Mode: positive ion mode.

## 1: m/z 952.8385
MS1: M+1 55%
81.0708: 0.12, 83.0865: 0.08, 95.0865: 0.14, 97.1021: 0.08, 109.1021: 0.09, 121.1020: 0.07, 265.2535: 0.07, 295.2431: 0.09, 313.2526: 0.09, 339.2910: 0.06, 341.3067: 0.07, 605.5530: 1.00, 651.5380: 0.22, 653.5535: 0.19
triacylglycerol; TG 58:6; C61H106O6; [M+NH4]+. RT = 17.1 min CE 25.
Assigned peaks: 81.0708: C6H9+; 83.0865: C6H11+; 95.0865: C7H11+; 97.1021: C7H13+; 109.1021: C8H13+; 121.1020: C9H13+; 339.2910: C21H39O3+; 341.3067: C21H41O3+; 605.5530: C39H73O4+; 651.5380: C43H71O4+; 653.5535: C43H73O4+

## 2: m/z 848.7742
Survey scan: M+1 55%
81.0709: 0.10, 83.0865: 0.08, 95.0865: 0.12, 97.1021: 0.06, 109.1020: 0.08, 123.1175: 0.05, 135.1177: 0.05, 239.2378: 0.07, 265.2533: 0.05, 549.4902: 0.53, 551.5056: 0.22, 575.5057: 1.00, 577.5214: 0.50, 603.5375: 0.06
Level 3: TG 50:2 | C53H98O6 | [M+NH4]+. RT = 17.3 min CE 25.
Assigned peaks: 81.0709: C6H9+; 83.0865: C6H11+; 95.0865: C7H11+; 97.1021: C7H13+; 109.1020: C8H13+; 123.1175: C9H15+; 135.1177: C10H15+; 549.4902: C35H65O4+; 603.5375: C39H71O4+

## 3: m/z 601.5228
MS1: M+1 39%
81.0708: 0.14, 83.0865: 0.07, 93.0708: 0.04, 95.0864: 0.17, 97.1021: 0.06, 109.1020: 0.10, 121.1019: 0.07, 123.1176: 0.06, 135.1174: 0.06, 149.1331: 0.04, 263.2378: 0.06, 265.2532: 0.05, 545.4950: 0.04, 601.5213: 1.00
Ion C39H69O4+, likely [M+H-H2O]+ of C39H70O5; structure open. RT = 17.1 min CE 25.
Assigned peaks: 81.0708: C6H9+; 83.0865: C6H11+; 93.0708: C7H9+; 95.0864: C7H11+; 97.1021: C7H13+; 109.1020: C8H13+; 121.1019: C9H13+; 123.1176: C9H15+; 135.1174: C10H15+; 149.1331: C11H17+; 601.5213: C39H69O4+ precursor

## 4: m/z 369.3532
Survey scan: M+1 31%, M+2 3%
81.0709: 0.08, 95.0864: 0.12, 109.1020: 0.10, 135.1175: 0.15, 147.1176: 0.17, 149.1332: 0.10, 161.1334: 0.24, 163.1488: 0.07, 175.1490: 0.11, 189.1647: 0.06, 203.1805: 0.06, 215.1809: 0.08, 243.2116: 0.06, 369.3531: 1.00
Ion formula C27H45+; adduct and structure open. RT = 17.3 min CE 25.
Assigned peaks: 81.0709: C6H9+; 95.0864: C7H11+; 109.1020: C8H13+; 135.1175: C10H15+; 147.1176: C11H15+; 149.1332: C11H17+; 161.1334: C12H17+; 163.1488: C12H19+; 175.1490: C13H19+ (loss of C14H26); 189.1647: C14H21+ (loss of C13H24); 203.1805: C15H23+ (loss of C12H22); 215.1809: C16H23+ (loss of C11H22); 369.3531: C27H45+ precursor

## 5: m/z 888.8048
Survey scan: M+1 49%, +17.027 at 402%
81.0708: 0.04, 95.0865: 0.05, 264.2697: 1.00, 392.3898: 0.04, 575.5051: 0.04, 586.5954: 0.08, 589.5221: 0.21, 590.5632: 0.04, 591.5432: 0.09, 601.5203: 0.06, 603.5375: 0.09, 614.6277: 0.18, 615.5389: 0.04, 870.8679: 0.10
[M+NH4]+ of TG 53:3, C56H102O6 (rule-based lipid annotation). Only the total of carbons and double bonds is known. RT = 17.2 min CE 25.
Assigned peaks: 95.0865: C7H11+; 586.5954: C40H76NO+; 589.5221: C38H69O4+; 603.5375: C39H71O4+; 614.6277: C42H80NO+; 615.5389: C40H71O4+

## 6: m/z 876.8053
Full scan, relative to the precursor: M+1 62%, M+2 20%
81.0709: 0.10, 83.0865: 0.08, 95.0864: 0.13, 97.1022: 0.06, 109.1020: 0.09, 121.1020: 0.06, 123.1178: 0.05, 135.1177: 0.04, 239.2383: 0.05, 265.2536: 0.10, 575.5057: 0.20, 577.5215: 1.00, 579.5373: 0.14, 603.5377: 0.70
Level 3: TG 52:2 | C55H102O6 | [M+NH4]+. RT = 17.1 min CE 25.
Assigned peaks: 81.0709: C6H9+; 83.0865: C6H11+; 95.0864: C7H11+; 97.1022: C7H13+; 109.1020: C8H13+; 121.1020: C9H13+; 123.1178: C9H15+; 135.1177: C10H15+; 239.2383: C16H31O+; 577.5215: C37H69O4+; 579.5373: C37H71O4+; 603.5377: C39H71O4+

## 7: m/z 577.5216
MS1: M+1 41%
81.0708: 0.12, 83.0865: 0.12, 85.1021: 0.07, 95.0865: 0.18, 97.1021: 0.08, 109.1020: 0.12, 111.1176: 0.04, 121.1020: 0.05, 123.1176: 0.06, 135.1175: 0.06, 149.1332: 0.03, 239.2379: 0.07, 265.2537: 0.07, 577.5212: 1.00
Ion formula C37H69O4+; adduct and structure open. Class: Glycerolipids. RT = 17.1 min CE 25.
Assigned peaks: 81.0708: C6H9+; 83.0865: C6H11+; 85.1021: C6H13+; 95.0865: C7H11+; 97.1021: C7H13+; 109.1020: C8H13+; 111.1176: C8H15+; 121.1020: C9H13+; 123.1176: C9H15+; 135.1175: C10H15+; 149.1332: C11H17+; 577.5212: C37H69O4+ precursor

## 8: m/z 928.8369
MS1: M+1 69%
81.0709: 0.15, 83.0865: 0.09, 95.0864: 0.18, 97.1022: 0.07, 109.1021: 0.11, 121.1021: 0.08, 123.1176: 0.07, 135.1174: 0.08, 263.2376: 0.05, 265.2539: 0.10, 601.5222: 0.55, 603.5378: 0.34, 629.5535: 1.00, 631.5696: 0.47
Level 3: TG 56:4 | C59H106O6 | [M+NH4]+. RT = 17.1 min CE 25.
Assigned peaks: 81.0709: C6H9+; 83.0865: C6H11+; 95.0864: C7H11+; 97.1022: C7H13+; 109.1021: C8H13+; 121.1021: C9H13+; 123.1176: C9H15+; 135.1174: C10H15+; 265.2539: C18H33O+; 601.5222: C39H69O4+; 603.5378: C39H71O4+; 629.5535: C41H73O4+; 631.5696: C41H75O4+

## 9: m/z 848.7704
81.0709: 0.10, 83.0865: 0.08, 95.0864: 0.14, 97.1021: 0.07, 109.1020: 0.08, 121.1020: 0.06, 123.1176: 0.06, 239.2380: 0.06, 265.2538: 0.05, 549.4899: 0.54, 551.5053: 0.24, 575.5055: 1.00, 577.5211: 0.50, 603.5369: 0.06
triacylglycerol; TG 50:2; C53H98O6; [M+NH4]+. Only the total of carbons and double bonds is known. RT = 17.1 min CE 25.
Assigned peaks: 81.0709: C6H9+; 83.0865: C6H11+; 95.0864: C7H11+; 97.1021: C7H13+; 109.1020: C8H13+; 121.1020: C9H13+; 123.1176: C9H15+; 239.2380: C16H31O+; 265.2538: C18H33O+

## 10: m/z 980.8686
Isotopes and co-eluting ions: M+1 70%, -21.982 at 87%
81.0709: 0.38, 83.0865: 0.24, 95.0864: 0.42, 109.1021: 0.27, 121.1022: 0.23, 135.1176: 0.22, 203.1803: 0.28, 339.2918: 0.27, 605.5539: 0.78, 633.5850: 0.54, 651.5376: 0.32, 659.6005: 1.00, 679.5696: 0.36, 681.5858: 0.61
Level 3: TG 60:6 | C63H110O6 | [M+NH4]+. Only the total of carbons and double bonds is known. RT = 17.3 min CE 25.
Assigned peaks: 81.0709: C6H9+; 83.0865: C6H11+; 95.0864: C7H11+; 109.1021: C8H13+; 121.1022: C9H13+; 135.1176: C10H15+; 203.1803: C15H23+; 339.2918: C21H39O3+; 605.5539: C39H73O4+; 633.5850: C41H77O4+; 651.5376: C43H71O4+; 659.6005: C43H79O4+; 679.5696: C45H75O4+; 681.5858: C45H77O4+

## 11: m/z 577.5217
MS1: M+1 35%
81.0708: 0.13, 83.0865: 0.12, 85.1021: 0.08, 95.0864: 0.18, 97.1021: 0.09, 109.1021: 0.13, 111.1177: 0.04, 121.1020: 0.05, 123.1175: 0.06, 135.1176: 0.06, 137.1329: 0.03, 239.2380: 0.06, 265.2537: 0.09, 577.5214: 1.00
Ion formula C37H69O4+; adduct and structure open. RT = 17.3 min CE 25.
Assigned peaks: 81.0708: C6H9+; 83.0865: C6H11+; 85.1021: C6H13+; 95.0864: C7H11+; 97.1021: C7H13+; 109.1021: C8H13+; 111.1177: C8H15+; 121.1020: C9H13+; 123.1175: C9H15+; 135.1176: C10H15+; 137.1329: C10H17+; 239.2380: C16H31O+; 577.5214: C37H69O4+ precursor

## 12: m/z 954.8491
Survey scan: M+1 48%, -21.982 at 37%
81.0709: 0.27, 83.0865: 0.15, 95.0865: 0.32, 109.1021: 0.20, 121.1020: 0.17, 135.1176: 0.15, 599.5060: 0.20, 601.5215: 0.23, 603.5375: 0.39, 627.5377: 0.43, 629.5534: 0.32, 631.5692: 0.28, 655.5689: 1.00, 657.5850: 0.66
[M+NH4]+ of TG 58:5, C61H108O6 (rule-based lipid annotation). RT = 17.1 min CE 25.
Assigned peaks: 81.0709: C6H9+; 83.0865: C6H11+; 95.0865: C7H11+; 109.1021: C8H13+; 121.1020: C9H13+; 135.1176: C10H15+; 599.5060: C39H67O4+; 603.5375: C39H71O4+; 627.5377: C41H71O4+; 629.5534: C41H73O4+; 631.5692: C41H75O4+; 655.5689: C43H75O4+; 657.5850: C43H77O4+

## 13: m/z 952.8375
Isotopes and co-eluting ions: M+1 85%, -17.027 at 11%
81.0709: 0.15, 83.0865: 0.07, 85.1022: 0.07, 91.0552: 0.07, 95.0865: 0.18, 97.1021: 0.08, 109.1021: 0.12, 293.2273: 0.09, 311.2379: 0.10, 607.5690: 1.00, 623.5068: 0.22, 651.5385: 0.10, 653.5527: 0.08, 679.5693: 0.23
Lipid: TG 58:6 (C61H106O6, [M+NH4]+). Sum composition; the individual chains are not resolved. RT = 17.2 min CE 25.
Assigned peaks: 81.0709: C6H9+; 83.0865: C6H11+; 85.1022: C6H13+; 91.0552: C7H7+; 95.0865: C7H11+; 97.1021: C7H13+; 109.1021: C8H13+; 607.5690: C39H75O4+; 623.5068: C41H67O4+; 651.5385: C43H71O4+; 679.5693: C45H75O4+

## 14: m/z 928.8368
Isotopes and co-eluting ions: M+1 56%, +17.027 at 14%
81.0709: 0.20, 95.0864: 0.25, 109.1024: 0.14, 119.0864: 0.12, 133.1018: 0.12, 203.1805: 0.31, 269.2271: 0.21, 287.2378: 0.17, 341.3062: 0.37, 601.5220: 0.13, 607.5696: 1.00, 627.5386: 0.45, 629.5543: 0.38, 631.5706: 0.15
Level 3: TG 56:4 | C59H106O6 | [M+NH4]+. Only the total of carbons and double bonds is known. RT = 17.3 min CE 25.
Assigned peaks: 81.0709: C6H9+; 95.0864: C7H11+; 109.1024: C8H13+; 119.0864: C9H11+; 133.1018: C10H13+; 203.1805: C15H23+; 601.5220: C39H69O4+; 607.5696: C39H75O4+; 627.5386: C41H71O4+; 629.5543: C41H73O4+; 631.5706: C41H75O4+

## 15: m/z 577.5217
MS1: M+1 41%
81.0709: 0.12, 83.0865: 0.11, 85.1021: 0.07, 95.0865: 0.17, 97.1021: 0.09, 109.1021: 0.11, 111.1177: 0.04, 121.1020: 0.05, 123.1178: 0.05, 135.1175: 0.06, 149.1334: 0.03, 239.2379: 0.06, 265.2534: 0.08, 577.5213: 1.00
Ion formula C37H69O4+; adduct and structure open. RT = 17.2 min CE 25.
Assigned peaks: 81.0709: C6H9+; 83.0865: C6H11+; 85.1021: C6H13+; 95.0865: C7H11+; 97.1021: C7H13+; 109.1021: C8H13+; 111.1177: C8H15+; 121.1020: C9H13+; 123.1178: C9H15+; 135.1175: C10H15+; 149.1334: C11H17+; 577.5213: C37H69O4+ precursor

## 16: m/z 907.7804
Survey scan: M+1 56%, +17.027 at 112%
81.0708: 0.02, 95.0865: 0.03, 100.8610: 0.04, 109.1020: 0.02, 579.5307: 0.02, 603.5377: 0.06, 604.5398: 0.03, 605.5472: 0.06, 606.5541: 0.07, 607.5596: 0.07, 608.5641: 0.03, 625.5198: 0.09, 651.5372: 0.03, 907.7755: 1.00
Ion C57H104NaO6+, likely [M+Na]+ of C57H104O6; structure open. RT = 17.3 min CE 25.
Assigned peaks: 81.0708: C6H9+; 95.0865: C7H11+; 109.1020: C8H13+; 625.5198: C39H70NaO4+; 651.5372: C41H72NaO4+; 907.7755: C57H104NaO6+ precursor

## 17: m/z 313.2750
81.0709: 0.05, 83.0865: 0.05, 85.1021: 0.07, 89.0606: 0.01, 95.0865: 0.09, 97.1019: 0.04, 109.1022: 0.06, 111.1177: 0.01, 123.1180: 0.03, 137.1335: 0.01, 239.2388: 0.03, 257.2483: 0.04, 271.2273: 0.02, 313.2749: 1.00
Ion formula C19H37O3+; adduct and structure open. Possibly formed in the source. RT = 17.1 min CE 25.
Assigned peaks: 81.0709: C6H9+; 83.0865: C6H11+; 85.1021: C6H13+; 95.0865: C7H11+; 97.1019: C7H13+; 109.1022: C8H13+; 111.1177: C8H15+; 123.1180: C9H15+ (loss of C10H22O3); 137.1335: C10H17+ (loss of C9H20O3); 239.2388: C16H31O+ (loss of C3H6O2); 313.2749: C19H37O3+ precursor

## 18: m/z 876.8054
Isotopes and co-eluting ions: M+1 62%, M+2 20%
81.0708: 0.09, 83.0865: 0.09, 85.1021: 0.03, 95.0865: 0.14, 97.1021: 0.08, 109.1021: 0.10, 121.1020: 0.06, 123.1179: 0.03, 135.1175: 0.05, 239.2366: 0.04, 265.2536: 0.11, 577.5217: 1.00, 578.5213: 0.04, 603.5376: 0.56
Lipid: TG 52:2 (C55H102O6, [M+NH4]+). Sum composition; the individual chains are not resolved. RT = 17.0 min CE 25.
Assigned peaks: 81.0708: C6H9+; 83.0865: C6H11+; 95.0865: C7H11+; 97.1021: C7H13+; 109.1021: C8H13+; 121.1020: C9H13+; 135.1175: C10H15+; 577.5217: C37H69O4+; 603.5376: C39H71O4+

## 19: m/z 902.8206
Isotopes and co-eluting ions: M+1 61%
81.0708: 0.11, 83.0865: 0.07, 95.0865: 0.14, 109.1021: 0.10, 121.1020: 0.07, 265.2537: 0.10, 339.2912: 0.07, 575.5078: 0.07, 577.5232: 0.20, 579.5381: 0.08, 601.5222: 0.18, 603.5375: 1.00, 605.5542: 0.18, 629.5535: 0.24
Level 3: TG 54:3 | C57H104O6 | [M+NH4]+. RT = 17.2 min CE 25.
Assigned peaks: 81.0708: C6H9+; 83.0865: C6H11+; 95.0865: C7H11+; 109.1021: C8H13+; 121.1020: C9H13+; 339.2912: C21H39O3+; 575.5078: C37H67O4+; 577.5232: C37H69O4+; 579.5381: C37H71O4+; 601.5222: C39H69O4+; 603.5375: C39H71O4+; 605.5542: C39H73O4+; 629.5535: C41H73O4+

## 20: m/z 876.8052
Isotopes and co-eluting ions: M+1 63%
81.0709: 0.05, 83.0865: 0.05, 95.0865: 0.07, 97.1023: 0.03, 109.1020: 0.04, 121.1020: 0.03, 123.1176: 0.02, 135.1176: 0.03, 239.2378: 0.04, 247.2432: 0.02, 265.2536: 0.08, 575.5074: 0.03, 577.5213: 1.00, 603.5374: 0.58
Lipid: TG 52:2 (C55H102O6, [M+NH4]+). Only the total of carbons and double bonds is known. RT = 17.2 min CE 25.
Assigned peaks: 81.0709: C6H9+; 83.0865: C6H11+; 95.0865: C7H11+; 109.1020: C8H13+; 603.5374: C39H71O4+

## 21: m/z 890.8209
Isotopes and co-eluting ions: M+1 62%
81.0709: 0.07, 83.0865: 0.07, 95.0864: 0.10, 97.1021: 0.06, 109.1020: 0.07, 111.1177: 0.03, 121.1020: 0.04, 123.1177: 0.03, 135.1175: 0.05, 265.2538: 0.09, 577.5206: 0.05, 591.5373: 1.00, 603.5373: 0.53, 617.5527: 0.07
Lipid: TG 53:2 (C56H104O6, [M+NH4]+). Sum composition; the individual chains are not resolved. RT = 17.2 min CE 25.
Assigned peaks: 81.0709: C6H9+; 83.0865: C6H11+; 95.0864: C7H11+; 97.1021: C7H13+; 109.1020: C8H13+; 121.1020: C9H13+; 135.1175: C10H15+; 265.2538: C18H33O+; 591.5373: C38H71O4+; 603.5373: C39H71O4+

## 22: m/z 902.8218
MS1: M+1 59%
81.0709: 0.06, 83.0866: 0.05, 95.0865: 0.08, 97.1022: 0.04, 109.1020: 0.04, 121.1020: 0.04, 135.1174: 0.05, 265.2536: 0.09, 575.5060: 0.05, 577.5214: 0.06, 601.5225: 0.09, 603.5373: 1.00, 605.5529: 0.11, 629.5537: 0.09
Lipid: TG 54:3 (C57H104O6, [M+NH4]+). RT = 17.3 min CE 25.
Assigned peaks: 81.0709: C6H9+; 83.0866: C6H11+; 95.0865: C7H11+; 97.1022: C7H13+; 109.1020: C8H13+; 135.1174: C10H15+; 575.5060: C37H67O4+; 601.5225: C39H69O4+; 603.5373: C39H71O4+; 629.5537: C41H73O4+

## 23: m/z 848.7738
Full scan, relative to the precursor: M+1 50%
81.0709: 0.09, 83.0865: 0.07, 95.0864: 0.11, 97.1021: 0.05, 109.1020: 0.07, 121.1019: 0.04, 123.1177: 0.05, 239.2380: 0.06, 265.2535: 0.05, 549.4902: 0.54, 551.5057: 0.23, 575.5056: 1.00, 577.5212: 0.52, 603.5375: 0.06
Lipid: TG 50:2 (C53H98O6, [M+NH4]+). Sum composition; the individual chains are not resolved. RT = 17.2 min CE 25.
Assigned peaks: 81.0709: C6H9+; 83.0865: C6H11+; 95.0864: C7H11+; 97.1021: C7H13+; 109.1020: C8H13+; 121.1019: C9H13+; 123.1177: C9H15+; 239.2380: C16H31O+; 549.4902: C35H65O4+; 603.5375: C39H71O4+

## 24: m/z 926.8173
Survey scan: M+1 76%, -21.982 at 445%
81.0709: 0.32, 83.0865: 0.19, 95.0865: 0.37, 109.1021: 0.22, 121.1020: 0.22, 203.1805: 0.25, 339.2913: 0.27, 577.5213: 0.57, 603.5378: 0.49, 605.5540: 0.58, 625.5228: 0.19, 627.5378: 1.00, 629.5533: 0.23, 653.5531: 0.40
Best ion formula, uncertain: C59H108NO6+. RT = 17.2 min CE 25.
Assigned peaks: 81.0709: C6H9+; 83.0865: C6H11+; 95.0865: C7H11+; 109.1021: C8H13+; 121.1020: C9H13+; 203.1805: C15H23+; 339.2913: C21H39O3+; 603.5378: C39H71O4+; 605.5540: C39H73O4+; 625.5228: C41H69O4+; 627.5378: C41H71O4+; 629.5533: C41H73O4+

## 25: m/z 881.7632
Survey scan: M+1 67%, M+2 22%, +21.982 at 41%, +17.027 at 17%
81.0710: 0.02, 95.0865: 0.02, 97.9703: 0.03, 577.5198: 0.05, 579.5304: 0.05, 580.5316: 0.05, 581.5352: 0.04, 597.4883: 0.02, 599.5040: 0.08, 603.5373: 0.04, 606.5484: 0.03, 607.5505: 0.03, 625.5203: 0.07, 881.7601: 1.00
Best ion formula, uncertain: C55H102NaO6+. RT = 17.1 min CE 25.
Assigned peaks: 81.0710: C6H9+; 95.0865: C7H11+; 577.5198: C35H70NaO4+; 581.5352: C40H69O2+; 597.4883: C37H66NaO4+; 599.5040: C37H68NaO4+; 625.5203: C39H70NaO4+; 881.7601: C55H102NaO6+ precursor

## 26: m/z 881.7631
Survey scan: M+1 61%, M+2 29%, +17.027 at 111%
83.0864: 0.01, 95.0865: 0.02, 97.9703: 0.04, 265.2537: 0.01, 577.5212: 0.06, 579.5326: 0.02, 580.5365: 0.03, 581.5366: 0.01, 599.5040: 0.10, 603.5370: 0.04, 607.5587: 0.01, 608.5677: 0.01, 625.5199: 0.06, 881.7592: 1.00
Ion C55H102NaO6+, likely [M+Na]+ of C55H102O6; structure open. Class: Glycerolipids. RT = 17.2 min CE 25.
Assigned peaks: 83.0864: C6H11+; 95.0865: C7H11+; 577.5212: C35H70NaO4+; 581.5366: C40H69O2+; 599.5040: C37H68NaO4+; 603.5370: C37H72NaO4+; 625.5199: C39H70NaO4+; 881.7592: C55H102NaO6+ precursor

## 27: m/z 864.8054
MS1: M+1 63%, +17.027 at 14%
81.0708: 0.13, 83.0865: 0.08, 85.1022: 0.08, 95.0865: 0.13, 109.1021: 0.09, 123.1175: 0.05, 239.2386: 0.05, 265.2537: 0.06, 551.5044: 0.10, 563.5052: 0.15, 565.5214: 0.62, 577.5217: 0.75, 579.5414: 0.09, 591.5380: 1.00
Lipid: TG 51:1 (C54H102O6, [M+NH4]+). RT = 17.3 min CE 25.
Assigned peaks: 81.0708: C6H9+; 83.0865: C6H11+; 85.1022: C6H13+; 95.0865: C7H11+; 109.1021: C8H13+; 123.1175: C9H15+; 239.2386: C16H31O+; 577.5217: C37H69O4+; 579.5414: C37H71O4+; 591.5380: C38H71O4+

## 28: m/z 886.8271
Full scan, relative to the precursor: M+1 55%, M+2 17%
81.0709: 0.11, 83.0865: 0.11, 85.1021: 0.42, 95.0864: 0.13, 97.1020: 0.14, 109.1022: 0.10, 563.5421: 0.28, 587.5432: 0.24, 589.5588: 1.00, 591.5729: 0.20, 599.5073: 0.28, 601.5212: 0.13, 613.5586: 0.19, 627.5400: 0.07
Best ion formula, uncertain: C57H108NO5+. RT = 17.3 min CE 25.
Assigned peaks: 81.0709: C6H9+; 83.0865: C6H11+; 85.1021: C6H13+; 95.0864: C7H11+; 97.1020: C7H13+; 109.1022: C8H13+; 587.5432: C39H71O3+; 589.5588: C39H73O3+; 613.5586: C41H73O3+

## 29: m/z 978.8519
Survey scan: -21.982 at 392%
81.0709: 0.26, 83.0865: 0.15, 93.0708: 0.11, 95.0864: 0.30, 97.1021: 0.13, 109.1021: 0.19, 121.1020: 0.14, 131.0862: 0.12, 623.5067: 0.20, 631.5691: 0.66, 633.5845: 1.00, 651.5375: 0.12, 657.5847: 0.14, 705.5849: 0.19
Best ion formula, uncertain: C63H112NO6+. RT = 17.1 min CE 25.
Assigned peaks: 81.0709: C6H9+; 83.0865: C6H11+; 93.0708: C7H9+; 95.0864: C7H11+; 97.1021: C7H13+; 109.1021: C8H13+; 121.1020: C9H13+; 131.0862: C10H11+; 623.5067: C41H67O4+; 631.5691: C41H75O4+; 633.5845: C41H77O4+; 651.5375: C43H71O4+; 657.5847: C43H77O4+; 705.5849: C47H77O4+

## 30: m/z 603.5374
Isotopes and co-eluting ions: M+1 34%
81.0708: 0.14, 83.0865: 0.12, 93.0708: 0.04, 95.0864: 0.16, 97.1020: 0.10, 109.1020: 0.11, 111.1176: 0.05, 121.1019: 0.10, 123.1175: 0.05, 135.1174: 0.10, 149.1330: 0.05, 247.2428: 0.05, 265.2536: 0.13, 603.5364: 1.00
Ion C39H71O4+, likely [M+H-H2O]+ of C39H72O5; structure open. Class: Glycerolipids. RT = 17.2 min CE 25.
Assigned peaks: 81.0708: C6H9+; 83.0865: C6H11+; 93.0708: C7H9+; 95.0864: C7H11+; 97.1020: C7H13+; 109.1020: C8H13+; 111.1176: C8H15+; 121.1019: C9H13+; 123.1175: C9H15+; 135.1174: C10H15+; 149.1330: C11H17+; 603.5364: C39H71O4+ precursor

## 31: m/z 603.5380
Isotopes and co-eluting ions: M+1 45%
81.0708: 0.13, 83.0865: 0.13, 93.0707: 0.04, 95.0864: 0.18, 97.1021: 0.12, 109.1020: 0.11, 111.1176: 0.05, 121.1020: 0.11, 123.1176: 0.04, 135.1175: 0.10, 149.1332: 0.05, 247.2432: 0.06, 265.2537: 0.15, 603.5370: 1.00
Ion C39H71O4+, likely [M+H-H2O]+ of C39H72O5; structure open. RT = 17.3 min CE 25.
Assigned peaks: 81.0708: C6H9+; 83.0865: C6H11+; 93.0707: C7H9+; 95.0864: C7H11+; 97.1021: C7H13+; 109.1020: C8H13+; 111.1176: C8H15+; 121.1020: C9H13+; 123.1176: C9H15+; 135.1175: C10H15+; 149.1332: C11H17+; 247.2432: C18H31+; 603.5370: C39H71O4+ precursor

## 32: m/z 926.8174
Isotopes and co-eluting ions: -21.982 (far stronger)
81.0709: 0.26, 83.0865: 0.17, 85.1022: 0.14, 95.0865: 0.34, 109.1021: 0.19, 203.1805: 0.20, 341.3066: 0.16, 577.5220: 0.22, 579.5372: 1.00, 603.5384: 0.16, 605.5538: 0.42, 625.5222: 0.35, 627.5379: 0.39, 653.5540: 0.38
Ion C59H108NO6+, likely [M+NH4]+ of C59H104O6; structure open. RT = 17.1 min CE 25.
Assigned peaks: 81.0709: C6H9+; 83.0865: C6H11+; 85.1022: C6H13+; 95.0865: C7H11+; 109.1021: C8H13+; 203.1805: C15H23+; 341.3066: C21H41O3+; 577.5220: C37H69O4+; 579.5372: C37H71O4+; 603.5384: C39H71O4+; 605.5538: C39H73O4+; 625.5222: C41H69O4+; 627.5379: C41H71O4+; 653.5540: C43H73O4+

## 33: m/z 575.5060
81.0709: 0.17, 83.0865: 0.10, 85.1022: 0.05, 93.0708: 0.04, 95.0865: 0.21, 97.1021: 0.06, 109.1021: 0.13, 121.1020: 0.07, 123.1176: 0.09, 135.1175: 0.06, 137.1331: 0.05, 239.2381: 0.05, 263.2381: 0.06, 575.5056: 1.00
Ion formula C37H67O4+; adduct and structure open. Class: Glycerolipids. RT = 17.1 min CE 25.
Assigned peaks: 81.0709: C6H9+; 83.0865: C6H11+; 85.1022: C6H13+; 93.0708: C7H9+; 95.0865: C7H11+; 97.1021: C7H13+; 109.1021: C8H13+; 121.1020: C9H13+; 123.1176: C9H15+; 135.1175: C10H15+; 137.1331: C10H17+; 239.2381: C16H31O+; 263.2381: C18H31O+; 575.5056: C37H67O4+ precursor

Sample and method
Mass spectrometer: Thermo Q Exactive Plus Orbitrap
Study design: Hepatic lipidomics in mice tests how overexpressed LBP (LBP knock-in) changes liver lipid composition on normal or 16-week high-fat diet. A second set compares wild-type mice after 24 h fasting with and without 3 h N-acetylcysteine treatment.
Sample: method: positive mode, reversed phase C18; run type: pooled QC; material: Liver; chromatography: Reversed phase; ACQUITY UPLC CSH C18 (100 x 2.1mm,1.7um)
Data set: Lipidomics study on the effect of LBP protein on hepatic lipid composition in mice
